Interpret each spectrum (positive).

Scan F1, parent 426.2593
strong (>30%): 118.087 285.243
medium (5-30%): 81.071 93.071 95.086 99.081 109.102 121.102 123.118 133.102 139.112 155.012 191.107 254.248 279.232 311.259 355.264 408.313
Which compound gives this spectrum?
Lipid: LPE 14:0 (C19H40NO7P, [M+H]+). Retention 507 s.
Peaks: 81.071: C6H9+; 93.071: C7H9+; 95.086: C7H11+; 99.081: C6H11O+; 109.102: C8H13+; 118.087: C5H12NO2+; 121.102: C9H13+; 123.118: C9H15+; 133.102: C10H13+; 139.112: C9H15O+; 155.012: C3H8O5P+; 191.107: C12H15O2+; 254.248: C16H32NO+ (loss of C3H9O6P); 279.232: C18H31O2+ (loss of CH10NO5P); 285.243: C17H33O3+ (loss of C2H8NO4P)

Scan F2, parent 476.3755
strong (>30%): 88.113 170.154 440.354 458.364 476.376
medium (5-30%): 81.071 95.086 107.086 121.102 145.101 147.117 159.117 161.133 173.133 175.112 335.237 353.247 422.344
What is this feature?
The ion is best explained as C29H50NO4+. Retention 511 s.
Peaks: 81.071: C6H9+; 88.113: C5H14N+; 95.086: C7H11+; 107.086: C8H11+; 121.102: C9H13+; 145.101: C11H13+; 147.117: C11H15+; 159.117: C12H15+; 161.133: C12H17+; 170.154: C10H20NO+; 173.133: C13H17+; 175.112: C12H15O+; 422.344: C29H44NO+ (loss of 3 H2O); 440.354: C29H46NO2+ (loss of 2 H2O); 458.364: C29H48NO3+ (loss of H2O); 476.376: precursor

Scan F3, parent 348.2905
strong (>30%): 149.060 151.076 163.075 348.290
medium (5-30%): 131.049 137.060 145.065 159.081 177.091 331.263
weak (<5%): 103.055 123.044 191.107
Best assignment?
Ion formula C22H38NO2+; adduct and structure open. Class: Carboxylic acids and derivatives. (p = 1.00). Retention 511 s.
Peaks: 123.044: C7H7O2+; 131.049: C9H7O+; 137.060: C8H9O2+; 145.065: C10H9O+; 149.060: C9H9O2+ (loss of C13H29N); 151.076: C9H11O2+ (loss of C13H27N); 159.081: C11H11O+ (loss of C11H27NO); 163.075: C10H11O2+ (loss of C12H27N); 177.091: C11H13O2+ (loss of C11H25N); 331.263: C22H35O2+ (loss of NH3); 348.290: precursor

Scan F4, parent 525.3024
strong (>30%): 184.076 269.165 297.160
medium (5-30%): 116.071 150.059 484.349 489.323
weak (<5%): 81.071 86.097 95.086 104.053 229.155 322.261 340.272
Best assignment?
Unassigned. Retention 511 s.

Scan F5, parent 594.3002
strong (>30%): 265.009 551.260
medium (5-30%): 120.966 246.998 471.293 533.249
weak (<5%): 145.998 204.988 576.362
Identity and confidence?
No confident match or formula. Retention 516 s.

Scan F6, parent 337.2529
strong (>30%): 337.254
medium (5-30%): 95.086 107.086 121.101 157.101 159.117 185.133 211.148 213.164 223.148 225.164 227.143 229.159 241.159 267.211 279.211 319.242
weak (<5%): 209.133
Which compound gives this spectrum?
Ion formula C24H33O+; adduct and structure open. (p = 0.99). Retention 522 s.
Peaks: 95.086: C7H11+; 107.086: C8H11+; 121.101: C9H13+; 157.101: C12H13+ (loss of C12H20O); 159.117: C12H15+ (loss of C12H18O); 185.133: C14H17+ (loss of C10H16O); 209.133: C16H17+ (loss of C8H16O); 211.148: C16H19+ (loss of C8H14O); 213.164: C16H21+ (loss of C8H12O); 223.148: C17H19+ (loss of C7H14O); 225.164: C17H21+ (loss of C7H12O); 227.143: C16H19O+ (loss of C8H14); 229.159: C16H21O+ (loss of C8H12); 241.159: C17H21O+ (loss of C7H12); 267.211: C20H27+ (loss of C4H6O); 279.211: C21H27+ (loss of C3H6O); 319.242: C24H31+ (loss of H2O); 337.254: precursor

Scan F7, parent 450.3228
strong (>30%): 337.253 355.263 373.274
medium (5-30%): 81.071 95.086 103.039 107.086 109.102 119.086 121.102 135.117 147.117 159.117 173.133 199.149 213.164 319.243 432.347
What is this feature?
C26H44NO5+; most likely C26H40O5 as [M+NH4]+. No structure assigned. Class: Steroids and steroid derivatives. (p = 0.81). Retention 524 s.
Peaks: 81.071: C6H9+; 95.086: C7H11+; 103.039: C4H7O3+; 107.086: C8H11+; 109.102: C8H13+; 119.086: C9H11+; 121.102: C9H13+; 135.117: C10H15+; 147.117: C11H15+; 159.117: C12H15+; 173.133: C13H17+; 199.149: C15H19+; 213.164: C16H21+; 319.243: C24H31+ (loss of C2H13NO5); 337.253: C24H33O+ (loss of C2H11NO4); 355.263: C24H35O2+ (loss of C2H9NO3); 373.274: C24H37O3+ (loss of C2H7NO2)
Chance of each structure for C26H40O5 [M+NH4]+: CC(=O)OC1CCC2(C)C(CC(=O)C3C2CCC2(C)C(C(C)CCC(=O)O)CCC32)C1: 10%; CC(=O)OC1CCC2(C)C(C1)C(=O)CC1C2CCC2(C)C(C(C)CCC(=O)O)CCC12 (in silico): 4%; not listed: 86%

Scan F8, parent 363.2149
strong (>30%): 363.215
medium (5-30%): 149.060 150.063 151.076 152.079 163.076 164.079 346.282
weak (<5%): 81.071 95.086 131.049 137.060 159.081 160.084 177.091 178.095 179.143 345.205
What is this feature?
Ion formula C19H32NaO5+; adduct and structure open. This ion alone may not settle the call. (p = 0.95). Retention 536 s.
Peaks: 81.071: C6H9+; 95.086: C7H11+; 131.049: C9H7O+; 137.060: C8H9O2+; 149.060: C9H9O2+; 151.076: C9H11O2+; 159.081: C11H11O+; 163.076: C10H11O2+; 177.091: C11H13O2+ (loss of C8H19NaO3); 179.143: C12H19O+ (loss of C7H13NaO4); 345.205: C19H30NaO4+ (loss of H2O); 363.215: precursor

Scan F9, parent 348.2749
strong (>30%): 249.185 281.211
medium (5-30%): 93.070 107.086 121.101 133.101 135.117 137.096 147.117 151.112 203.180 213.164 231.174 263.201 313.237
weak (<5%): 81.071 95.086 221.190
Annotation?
C18H38NO5+; most likely C18H34O5 as [M+NH4]+. No structure assigned. Class: Fatty Acyls. (p = 0.95). Retention 544 s.
Peaks: 81.071: C6H9+; 93.070: C7H9+; 95.086: C7H11+; 107.086: C8H11+; 121.101: C9H13+; 133.101: C10H13+; 135.117: C10H15+; 137.096: C9H13O+; 147.117: C11H15+; 151.112: C10H15O+ (loss of C8H23NO4); 203.180: C15H23+ (loss of C3H15NO5); 221.190: C15H25O+ (loss of C3H13NO4); 231.174: C16H23O+ (loss of C2H15NO4); 249.185: C16H25O2+ (loss of C2H13NO3); 263.201: C17H27O2+ (loss of CH11NO3); 281.211: C17H29O3+ (loss of CH9NO2); 313.237: C18H33O4+ (loss of H2O + NH3)
Chance of each structure for C18H34O5 [M+NH4]+: COC(=O)CCCCCCCC(O)CCCCCCC(=O)OC (in silico): 11%; COC(=O)CCCCCCCCC(O)CCCCCC(=O)OC (in silico): 3%; not listed: 86%

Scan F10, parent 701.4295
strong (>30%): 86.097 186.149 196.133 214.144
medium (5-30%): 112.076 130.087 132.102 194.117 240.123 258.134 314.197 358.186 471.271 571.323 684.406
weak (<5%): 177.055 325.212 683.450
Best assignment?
C34H61N4O11+; most likely C34H57N3O11 as [M+NH4]+. No structure assigned. Class: Peptidomimetics. (p = 0.93). Retention 552 s.
Peaks: 86.097: C5H12N+; 112.076: C6H10NO+; 130.087: C6H12NO2+; 132.102: C6H14NO2+; 177.055: C10H9O3+; 186.149: C10H20NO2+; 194.117: C11H16NO2+; 196.133: C11H18NO2+; 214.144: C11H20NO3+; 240.123: C12H18NO4+; 258.134: C12H20NO5+; 314.197: C16H28NO5+; 325.212: C17H29N2O4+; 358.186: C17H28NO7+; 471.271: C23H39N2O8+; 571.323: C28H47N2O10+ (loss of C6H14N2O); 684.406: C34H58N3O11+ (loss of NH3)
Chance of each structure for C34H57N3O11 [M+NH4]+: CCC(C(=O)O)C1C(=O)OC(C(C)C)C(=O)N(C)C(C(C)C)C(=O)OC(C(C)C)C(=O)N(C)C(C(C)C)C(=O)OC(C(C)C)C(=O)N1C (in silico): 6%; CC(C)C1OC(=O)C(C(C)C)N(C)C(=O)C(C(C)C)OC(=O)C(C(C)CC(=O)O)N(C)C(=O)C(C(C)C)OC(=O)C(C(C)C)N(C)C1=O (in silico): 4%; CCC(C(=O)O)C1OC(=O)C(C(C)C)N(C)C(=O)C(C(C)C)OC(=O)C(C(C)C)N(C)C(=O)C(C(C)C)OC(=O)C(C(C)C)N(C)C1=O (in silico): 3%; not listed: 87%

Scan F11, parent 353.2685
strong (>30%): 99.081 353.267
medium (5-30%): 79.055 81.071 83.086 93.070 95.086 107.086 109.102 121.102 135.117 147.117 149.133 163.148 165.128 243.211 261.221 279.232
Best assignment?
Formula C21H36O4 ([M+H]+), rings plus double bonds: 4. No structure assigned. Retention 555 s.
Peaks: 79.055: C6H7+; 81.071: C6H9+; 83.086: C6H11+; 93.070: C7H9+; 95.086: C7H11+; 99.081: C6H11O+; 107.086: C8H11+; 109.102: C8H13+; 121.102: C9H13+; 135.117: C10H15+; 147.117: C11H15+; 149.133: C11H17+; 163.148: C12H19+ (loss of C9H18O4); 165.128: C11H17O+ (loss of C10H20O3); 243.211: C18H27+ (loss of C3H10O4); 261.221: C18H29O+ (loss of C3H8O3); 279.232: C18H31O2+ (loss of C3H6O2); 353.267: precursor

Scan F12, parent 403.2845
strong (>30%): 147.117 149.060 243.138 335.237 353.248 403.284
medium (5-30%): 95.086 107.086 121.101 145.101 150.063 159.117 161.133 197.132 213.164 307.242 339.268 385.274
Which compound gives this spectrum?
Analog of methyl (3alpha)-3-hydroxy-12-oxocholan-24-oate (COC(=O)CCC(C)C1CCC2C3CCC4CC(O)CCC4(C)C3CC(=O)C12C); mass difference -2.0157, -H2. Likely C25H38O4, observed as [M+H]+. The scaffold is a hypothesis. Retention 562 s.
Peaks: 95.086: C7H11+; 107.086: C8H11+; 121.101: C9H13+; 145.101: C11H13+; 147.117: C11H15+; 159.117: C12H15+; 161.133: C12H17+; 197.132: C15H17+; 213.164: C16H21+ (loss of C9H18O4); 243.138: C16H19O2+ (loss of C9H20O2); 307.242: C23H31+ (loss of C2H8O4); 335.237: C24H31O+ (loss of CH8O3); 353.248: C24H33O2+ (loss of CH6O2); 385.274: C25H37O3+ (loss of H2O); 403.284: precursor

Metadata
Source: Mus musculus
Acquired on: Q Exactive
Preparation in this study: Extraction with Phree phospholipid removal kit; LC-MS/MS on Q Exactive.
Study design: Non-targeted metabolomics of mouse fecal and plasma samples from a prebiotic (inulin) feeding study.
Material: feces
Treatment: inulin prebiotic
Extract: Phree phospholipid removal kit
Data set: Plasma and Fecal Samples
Keywords: metabolomics, plasma
Accession: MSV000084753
